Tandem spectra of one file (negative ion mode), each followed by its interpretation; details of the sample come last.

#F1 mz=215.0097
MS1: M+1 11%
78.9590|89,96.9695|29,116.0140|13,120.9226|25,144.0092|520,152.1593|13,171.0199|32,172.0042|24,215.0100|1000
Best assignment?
C10H3N2O4-; most likely C10H4N2O4 as [M-H]-. No structure assigned. Eluted at 160 s. Energy setting: 60.
Chance of each structure for C10H4N2O4 [M-H]-: pyrrolo[3,4-f]isoindole-1,3,5,7-tetrone, O=c1[nH]c(=O)c2cc3c(=O)[nH]c(=O)c3cc12: 0.49; pyrrolo[3,4-e]isoindole-1,3,6,8-tetrone, O=c1[nH]c(=O)c2c1ccc1c(=O)[nH]c(=O)c12: 0.11; 3,5-diiminofuro[3,4-f][2]benzofuran-1,7-dione, N=c1oc(=O)c2cc3c(=O)oc(=N)c3cc12: 0.04; other: 0.36

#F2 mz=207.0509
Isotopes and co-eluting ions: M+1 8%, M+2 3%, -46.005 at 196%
59.0138|1000 [C2H3O2-],71.0139|446 [C3H3O2-],73.0295|775 [C3H5O2-],75.0031|644,78.9592|488,85.0296|299 [C4H5O2-],118.9932|671,161.0461|952 [C6H9O5-],162.9832|664,178.9061|265
Which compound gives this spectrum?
Composition C7H11O7-; not identified further. Eluted at 168 s. Energy setting: 60.

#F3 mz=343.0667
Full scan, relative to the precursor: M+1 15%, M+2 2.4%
67.0189|57 [C4H3O-],69.0347|70 [C4H5O-],81.0346|58 [C5H5O-],85.0296|175 [C4H5O2-],93.0346|299 [C6H5O-],107.0139|247,125.0245|816 [C6H5O3-],169.0145|1000 [C7H5O5-],173.0456|258 [C7H9O5-],191.0562|207 [C7H11O6-]
What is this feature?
Composition C14H15O10-; not identified further. Likely class: Organooxygen compounds. Eluted at 164 s. Energy setting: 60.

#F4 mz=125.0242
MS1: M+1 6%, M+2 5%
60.0664|14,69.0346|110 [C4H5O-],69.0377|21,78.9591|42,79.0188|49 [C5H3O-],81.0345|61 [C5H5O-],97.0297|101 [C5H5O2-],111.0444|19,125.0245|1000 [C6H5O3- (precursor)]
Best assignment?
Composition C6H5O3-; not identified further. Likely class: Phenols. Eluted at 144 s. Energy setting: 60.

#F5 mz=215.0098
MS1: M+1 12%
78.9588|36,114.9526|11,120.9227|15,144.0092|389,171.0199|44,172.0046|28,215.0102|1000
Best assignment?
C10H3N2O4-; most likely C10H4N2O4 as [M-H]-. No structure assigned. Eluted at 142 s. Energy setting: 60.
Chance of each structure for C10H4N2O4 [M-H]-: pyrrolo[3,4-f]isoindole-1,3,5,7-tetrone, O=c1[nH]c(=O)c2cc3c(=O)[nH]c(=O)c3cc12: 0.49; pyrrolo[3,4-e]isoindole-1,3,6,8-tetrone, O=c1[nH]c(=O)c2c1ccc1c(=O)[nH]c(=O)c12: 0.11; 3,5-diiminofuro[3,4-f][2]benzofuran-1,7-dione, N=c1oc(=O)c2cc3c(=O)oc(=N)c3cc12: 0.04; other: 0.36

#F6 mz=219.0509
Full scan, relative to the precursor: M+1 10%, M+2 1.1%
67.0190|374 [C4H3O-],78.9591|520,80.9634|278,93.0346|1000 [C6H5O-],100.1307|162,173.0459|251 [C7H9O5-]
What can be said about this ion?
Composition C8H11O7-; not identified further. Likely class: Organooxygen compounds. Eluted at 154 s. Energy setting: 60.

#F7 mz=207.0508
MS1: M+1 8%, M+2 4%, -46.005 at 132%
59.0138|928 [C2H3O2-],71.0138|453 [C3H3O2-],73.0294|901 [C3H5O2-],75.0032|792,78.9590|611,85.0296|419 [C4H5O2-],118.9931|766,161.0459|1000 [C6H9O5-],162.9830|508,178.9041|553
What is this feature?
Composition C7H11O7-; not identified further. Eluted at 150 s. Energy setting: 60.

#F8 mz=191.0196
58.9589|72,59.0139|177 [C2H3O2- acetate or sugar cross-ring ion],67.0190|81 [C4H3O-],71.0139|92 [C3H3O2-],85.0295|1000 [C4H5O2-],87.0088|338 [C3H3O3-],93.0346|382,102.9489|106,111.0087|216 [C5H3O3-],127.0401|108
Identity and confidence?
Citric acid, O=C(O)CC(O)(CC(=O)O)C(=O)O; C6H8O7, [M-H]-. No standard was run. Likely class: Carboxylic acids and derivatives. Eluted at 150 s. Energy setting: 60.
Chance of each structure for C6H8O7 [M-H]-: Citric acid, O=C(O)CC(O)(CC(=O)O)C(=O)O: 0.92; other: 0.08

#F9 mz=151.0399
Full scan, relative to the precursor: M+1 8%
63.0029|42,71.0140|76 [C3H3O2-],95.0504|70 [C6H7O-],106.9930|40,108.0220|44,111.0265|45,121.0899|42,122.0373|537 [C7H6O2-•],123.0452|849 [C7H7O2-],151.0401|1000 [C8H7O3- (precursor)]
Identity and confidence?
Composition C8H7O3-; not identified further. Eluted at 146 s. Energy setting: 60.

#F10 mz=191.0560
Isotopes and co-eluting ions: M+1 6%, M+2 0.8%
59.0139|104 [C2H3O2- acetate or sugar cross-ring ion],71.0138|48 [C3H3O2-],85.0296|581 [C4H5O2-],87.0088|197 [C3H3O3-],93.0346|195 [C6H5O-],102.9489|49,109.0296|63 [C6H5O2-],111.0088|148,127.0401|68 [C6H7O3-],191.0563|1000 [C7H11O6- (precursor)]
Identity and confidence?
[M-H]- of Quinic acid (C7H12O6); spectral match. O=C(O)C1(O)CC(O)C(O)C(O)C1. Belongs to Organooxygen compounds. Eluted at 176 s. Energy setting: 60.

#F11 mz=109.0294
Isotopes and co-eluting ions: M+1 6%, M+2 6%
57.0307|21,81.0345|29 [C5H5O-],91.0191|44,109.0295|1000 [C6H5O2- (precursor)]
What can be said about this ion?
C6H5O2-; most likely C6H6O2 as [M-H]-. No structure assigned. Eluted at 138 s. Energy setting: 60.
Chance of each structure for C6H6O2 [M-H]-: Hydroquinone, Oc1ccc(O)cc1: 0.36; Catechol, Oc1ccccc1O: 0.04; other: 0.60

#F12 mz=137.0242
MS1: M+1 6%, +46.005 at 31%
74.9911|84,78.9590|84,90.0455|39,93.0346|949 [C6H5O-],99.9259|160,108.0220|79,108.9001|51,109.0296|54 [C6H5O2-],124.0295|37,137.0244|1000 [C7H5O3- (precursor)]
Identity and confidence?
Composition C7H5O3-; not identified further. Likely class: Benzene and substituted derivatives. Eluted at 146 s. Energy setting: 60.

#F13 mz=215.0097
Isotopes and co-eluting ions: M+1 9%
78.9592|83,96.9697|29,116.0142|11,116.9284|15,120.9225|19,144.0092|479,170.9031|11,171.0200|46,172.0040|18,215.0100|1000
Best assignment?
C10H3N2O4-; most likely C10H4N2O4 as [M-H]-. No structure assigned. Eluted at 151 s. Energy setting: 60.
Chance of each structure for C10H4N2O4 [M-H]-: pyrrolo[3,4-f]isoindole-1,3,5,7-tetrone, O=c1[nH]c(=O)c2cc3c(=O)[nH]c(=O)c3cc12: 0.49; pyrrolo[3,4-e]isoindole-1,3,6,8-tetrone, O=c1[nH]c(=O)c2c1ccc1c(=O)[nH]c(=O)c12: 0.11; 3,5-diiminofuro[3,4-f][2]benzofuran-1,7-dione, N=c1oc(=O)c2cc3c(=O)oc(=N)c3cc12: 0.04; other: 0.36

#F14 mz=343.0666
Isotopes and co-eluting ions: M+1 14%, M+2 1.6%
59.0138|69 [C2H3O2-],67.0189|77 [C4H3O-],81.0346|71 [C5H5O-],85.0295|180 [C4H5O2-],93.0346|313 [C6H5O-],107.0138|315,125.0244|917 [C6H5O3-],169.0144|1000 [C7H5O5-],173.0455|252 [C7H9O5-],191.0561|253 [C7H11O6-]
Best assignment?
Composition C14H15O10-; not identified further. Likely class: Organooxygen compounds. Eluted at 155 s. Energy setting: 60.

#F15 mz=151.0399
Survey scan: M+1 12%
69.9684|43,105.0342|61 [C7H5O-],108.0220|86,122.0373|545 [C7H6O2-•],123.0452|1000 [C7H7O2-],139.0524|47,151.0401|998 [C8H7O3- (precursor)]
Annotation?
Composition C8H7O3-; not identified further. Eluted at 163 s. Energy setting: 60.

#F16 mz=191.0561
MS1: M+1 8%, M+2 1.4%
59.0140|75 [C2H3O2- acetate or sugar cross-ring ion],71.0140|39 [C3H3O2-],85.0296|495 [C4H5O2-],87.0088|143 [C3H3O3-],93.0346|157 [C6H5O-],102.9489|60,109.0295|40 [C6H5O2-],111.0088|76,127.0401|66 [C6H7O3-],191.0564|1000 [C7H11O6- (precursor)]
Best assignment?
Level 2: Quinic acid | C7H12O6 | [M-H]- | O=C(O)C1(O)CC(O)C(O)C(O)C1. Belongs to Organic oxygen compounds / Organooxygen compounds. Possibly an in-source product of F14. Eluted at 158 s. Energy setting: 60.

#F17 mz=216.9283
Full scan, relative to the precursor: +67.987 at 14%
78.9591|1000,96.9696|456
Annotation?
No annotation. Eluted at 167 s. Energy setting: 60.

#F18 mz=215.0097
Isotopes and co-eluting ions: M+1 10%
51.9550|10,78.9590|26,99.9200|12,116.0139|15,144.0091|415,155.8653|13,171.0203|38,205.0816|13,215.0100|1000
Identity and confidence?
C10H3N2O4-; most likely C10H4N2O4 as [M-H]-. No structure assigned. Eluted at 169 s. Energy setting: 60.
Chance of each structure for C10H4N2O4 [M-H]-: pyrrolo[3,4-f]isoindole-1,3,5,7-tetrone, O=c1[nH]c(=O)c2cc3c(=O)[nH]c(=O)c3cc12: 0.49; pyrrolo[3,4-e]isoindole-1,3,6,8-tetrone, O=c1[nH]c(=O)c2c1ccc1c(=O)[nH]c(=O)c12: 0.11; 3,5-diiminofuro[3,4-f][2]benzofuran-1,7-dione, N=c1oc(=O)c2cc3c(=O)oc(=N)c3cc12: 0.04; other: 0.36

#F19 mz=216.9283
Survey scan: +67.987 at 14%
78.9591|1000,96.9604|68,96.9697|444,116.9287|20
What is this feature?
Unknown. Eluted at 140 s. Energy setting: 60.

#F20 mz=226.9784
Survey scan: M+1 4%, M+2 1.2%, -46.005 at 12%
68.9958|1000 [CF3-],78.9591|161,112.9857|339 [C2F3O2-],136.9323|60,164.9270|26
Annotation?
Composition C4HF6O4-; not identified further. Likely class: Carboxylic acids and derivatives. Eluted at 157 s. Energy setting: 60.

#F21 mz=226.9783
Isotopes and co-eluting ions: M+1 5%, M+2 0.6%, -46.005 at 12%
68.9958|1000 [CF3-],78.9591|138,112.9857|331 [C2F3O2-],136.9324|58,164.9280|22,180.9229|21
Annotation?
Composition C4HF6O4-; not identified further. Likely class: Carboxylic acids and derivatives. Eluted at 139 s. Energy setting: 60.

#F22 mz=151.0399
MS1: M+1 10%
74.8773|36,95.0503|52 [C6H7O-],106.9933|67,107.0501|49 [C7H7O-],122.0374|404 [C7H6O2-•],123.0453|1000 [C7H7O2-],127.9152|46,136.0164|61,151.0402|979 [C8H7O3- (precursor)]
What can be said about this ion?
Composition C8H7O3-; not identified further. Eluted at 137 s. Energy setting: 60.

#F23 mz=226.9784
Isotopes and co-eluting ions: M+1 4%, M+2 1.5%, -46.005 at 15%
68.9958|1000 [CF3-],78.9591|168,112.9857|293 [C2F3O2-],136.9321|65,164.9276|30,180.9223|29
Best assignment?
Composition C4HF6O4-; not identified further. Likely class: Carboxylic acids and derivatives. Eluted at 166 s. Energy setting: 60.

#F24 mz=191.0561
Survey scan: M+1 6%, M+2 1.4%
59.0139|93 [C2H3O2- acetate or sugar cross-ring ion],71.0139|51 [C3H3O2-],85.0296|581 [C4H5O2-],87.0088|166 [C3H3O3-],93.0347|217 [C6H5O-],102.9490|58,109.0295|48 [C6H5O2-],111.0089|97,127.0402|58 [C6H7O3-],191.0564|1000 [C7H11O6- (precursor)]
Annotation?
Quinic acid, C7H12O6, [M-H]-, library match (level 2). SMILES O=C(O)C1(O)CC(O)C(O)C(O)C1. Compound class: Organooxygen compounds. Eluted at 166 s. Energy setting: 60.

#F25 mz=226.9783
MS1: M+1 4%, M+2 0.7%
68.9958|1000 [CF3-],78.9591|141,112.9857|346 [C2F3O2-],136.9323|57,164.9275|28,180.9230|30
Identity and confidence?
Composition C4HF6O4-; not identified further. Likely class: Carboxylic acids and derivatives. Eluted at 148 s. Energy setting: 60.

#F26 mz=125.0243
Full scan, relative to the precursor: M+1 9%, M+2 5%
67.0190|20,69.0346|138 [C4H5O-],78.9590|39,79.0188|59 [C5H3O-],81.0345|66 [C5H5O-],87.9794|18,97.0294|122 [C5H5O2-],107.0137|20,109.8442|17,125.0245|1000 [C6H5O3- (precursor)]
Which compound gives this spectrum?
Pyrogallol, C6H6O3, [M-H]-, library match (level 2). SMILES Oc1cccc(O)c1O. Compound class: Phenols. Eluted at 135 s. Energy setting: 60.

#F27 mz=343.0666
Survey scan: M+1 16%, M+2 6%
69.0346|117 [C4H5O-],78.9591|195,85.0295|209 [C4H5O2-],93.0346|241 [C6H5O-],107.0140|305,125.0243|706 [C6H5O3-],169.0141|1000 [C7H5O5-],173.0459|270 [C7H9O5-],191.0563|303 [C7H11O6-],343.0672|83 [C14H15O10- (precursor)]
Which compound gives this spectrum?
Composition C14H15O10-; not identified further. Likely class: Organooxygen compounds. Eluted at 138 s. Energy setting: 60.

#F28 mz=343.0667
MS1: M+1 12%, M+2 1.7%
67.0188|53 [C4H3O-],69.0346|76 [C4H5O-],85.0296|189 [C4H5O2-],93.0346|275 [C6H5O-],107.0139|274,124.0167|57,125.0244|717 [C6H5O3-],169.0144|1000 [C7H5O5-],173.0456|281 [C7H9O5-],191.0564|216 [C7H11O6-]
What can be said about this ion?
Composition C14H15O10-; not identified further. Likely class: Organooxygen compounds. Eluted at 146 s. Energy setting: 60.

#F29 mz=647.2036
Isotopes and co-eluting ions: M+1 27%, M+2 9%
59.0139|976 [C2H3O2-],71.0138|1000 [C3H3O2-],85.0297|686 [C4H5O2-],87.0090|360 [C3H3O3-],89.0246|515 [C3H5O3-],113.0244|679 [C5H5O3-],151.0613|748 [C5H11O5-],209.0243|421,261.2767|304,297.1501|346 [C19H21O3-]
Which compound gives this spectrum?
Composition C24H39O20-; not identified further. Eluted at 176 s. Energy setting: 60.

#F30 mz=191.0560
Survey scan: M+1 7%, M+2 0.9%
59.0139|91 [C2H3O2- acetate or sugar cross-ring ion],71.0138|48 [C3H3O2-],85.0295|554 [C4H5O2-],87.0088|134 [C3H3O3-],93.0346|198 [C6H5O-],102.9488|64,109.0300|43 [C6H5O2-],111.0088|112,127.0402|63 [C6H7O3-],191.0563|1000 [C7H11O6- (precursor)]
What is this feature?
Neutral formula C7H12O6 ([M-H]-); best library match Quinic acid, SMILES O=C(O)C1(O)CC(O)C(O)C(O)C1. (Organooxygen compounds) Possibly an in-source product of F28. Eluted at 149 s. Energy setting: 60.

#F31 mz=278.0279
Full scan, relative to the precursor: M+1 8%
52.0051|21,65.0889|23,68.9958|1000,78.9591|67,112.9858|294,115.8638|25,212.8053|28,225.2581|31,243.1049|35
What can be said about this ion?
No annotation. Eluted at 150 s. Energy setting: 60.

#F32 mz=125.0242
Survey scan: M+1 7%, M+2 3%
62.9641|27,69.0347|115 [C4H5O-],76.8775|16,78.9589|70,79.0189|48 [C5H3O-],81.0346|67 [C5H5O-],96.9601|19,97.0294|81 [C5H5O2-],107.0138|20,125.0244|1000 [C6H5O3- (precursor)]
Identity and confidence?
Composition C6H5O3-; not identified further. Likely class: Phenols. Possibly formed in the source. Eluted at 171 s. Energy setting: 60.

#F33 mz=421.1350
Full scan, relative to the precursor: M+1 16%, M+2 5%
68.9957|62,121.0295|253 [C7H5O2-],145.0299|51 [C9H5O2-],149.0244|1000 [C8H5O3-],150.0323|738 [C8H6O3-•],161.0243|63 [C9H5O3-],162.0325|56,164.0480|186 [C9H8O3-•],165.0557|995 [C9H9O3-],195.0663|250 [C10H11O4-]
Which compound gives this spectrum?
Composition C17H25O12-; not identified further. Likely class: Organooxygen compounds. Eluted at 174 s. Energy setting: 60.

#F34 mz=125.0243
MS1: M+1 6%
61.8986|15,69.0347|147 [C4H5O-],78.9591|41,79.0189|65 [C5H3O-],81.0345|70 [C5H5O-],97.0294|73 [C5H5O2-],125.0245|1000 [C6H5O3- (precursor)]
What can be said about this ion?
Composition C6H5O3-; not identified further. Likely class: Phenols. Eluted at 153 s. Energy setting: 60.

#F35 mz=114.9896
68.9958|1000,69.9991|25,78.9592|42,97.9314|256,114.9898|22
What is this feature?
Unassigned. Eluted at 159 s. Energy setting: 60.

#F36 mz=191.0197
58.9590|74,59.0139|195 [C2H3O2- acetate or sugar cross-ring ion],71.0139|107 [C3H3O2-],85.0296|1000 [C4H5O2-],87.0088|320 [C3H3O3-],93.0346|362,102.9488|111,109.0296|98,111.0089|213 [C5H3O3-],127.0401|104
Which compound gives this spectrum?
Citric acid, O=C(O)CC(O)(CC(=O)O)C(=O)O; C6H8O7, [M-H]-. No standard was run. Likely class: Carboxylic acids and derivatives. Eluted at 167 s. Energy setting: 60.
Chance of each structure for C6H8O7 [M-H]-: Citric acid, O=C(O)CC(O)(CC(=O)O)C(=O)O: 0.92; other: 0.08

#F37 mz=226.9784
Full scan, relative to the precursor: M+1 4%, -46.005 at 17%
68.9958|1000 [CF3-],78.9591|179,112.9857|331 [C2F3O2-],136.9321|63,164.9275|38,180.9222|32
What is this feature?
Composition C4HF6O4-; not identified further. Likely class: Carboxylic acids and derivatives. Eluted at 175 s. Energy setting: 60.

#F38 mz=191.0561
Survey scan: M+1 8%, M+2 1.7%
59.0139|94 [C2H3O2- acetate or sugar cross-ring ion],71.0139|48 [C3H3O2-],85.0296|567 [C4H5O2-],87.0088|173 [C3H3O3-],93.0346|203 [C6H5O-],102.9490|55,109.0294|40 [C6H5O2-],111.0088|124,127.0403|56 [C6H7O3-],191.0563|1000 [C7H11O6- (precursor)]
What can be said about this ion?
Neutral formula C7H12O6 ([M-H]-); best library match Quinic acid, SMILES O=C(O)C1(O)CC(O)C(O)C(O)C1. (Organic oxygen compounds / Organooxygen compounds). Eluted at 140 s. Energy setting: 60.

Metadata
Organism: Quercus ilex
MS platform: Thermo Q Exactive Orbitrap
Study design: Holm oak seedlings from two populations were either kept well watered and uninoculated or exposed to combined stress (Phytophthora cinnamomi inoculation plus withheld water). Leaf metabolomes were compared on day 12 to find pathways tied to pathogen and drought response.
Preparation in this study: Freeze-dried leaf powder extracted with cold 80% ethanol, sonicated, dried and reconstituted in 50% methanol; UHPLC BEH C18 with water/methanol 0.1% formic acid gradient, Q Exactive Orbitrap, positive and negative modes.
Method: negative mode
Time: day 12
Treatment: control (watered, not inoculated)
Material: leaf
Dataset: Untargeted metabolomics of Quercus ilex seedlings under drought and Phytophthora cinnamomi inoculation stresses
